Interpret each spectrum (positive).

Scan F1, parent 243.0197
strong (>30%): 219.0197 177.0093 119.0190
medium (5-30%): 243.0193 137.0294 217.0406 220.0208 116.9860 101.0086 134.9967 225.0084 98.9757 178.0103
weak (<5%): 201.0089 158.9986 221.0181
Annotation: Not annotated. CE 27.5.

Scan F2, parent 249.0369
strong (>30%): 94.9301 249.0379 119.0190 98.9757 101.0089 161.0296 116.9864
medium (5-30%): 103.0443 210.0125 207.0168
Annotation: Unknown. CE 27.5.

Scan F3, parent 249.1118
strong (>30%): 249.1118 [C14H17O4+ precursor]
medium (5-30%): 159.0803 [C11H11O+ loss of C3H6O3] 129.0698 [C10H9+] 187.0754 [C12H11O2+ loss of C2H6O2] 131.0855 [C10H11+] 204.0781 [C12H12O3+•] 144.0568 [C10H8O+•] 141.0698 [C11H9+] 157.0646 [C11H9O+ loss of C3H8O3] 128.0621 [C10H8+•] 189.0909 [C12H13O2+ loss of C2H4O2] 161.0959 [C11H13O+ loss of C3H4O3] 170.0724 [C12H10O+•] 171.0803 [C12H11O+ loss of C2H6O3] 231.1010 [C14H15O3+ loss of H2O] 145.0647 [C10H9O+] 203.0699 [C12H11O3+ loss of C2H6O] 91.0547 [C7H7+] 115.0541 [C9H7+]
weak (<5%): 173.0597 [C11H9O2+ loss of C3H8O2] 142.0777 [C11H10+•] 172.0517 [C11H8O2+•]
Annotation: The ion is C14H17O4+. Confidence 1.00. CE 27.5.

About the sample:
Study organism: Cinnamomum camphora
MS platform: Q Exactive
Study: Reference metabolome of Cinnamomum camphora, several tissues, redundant spectra removed
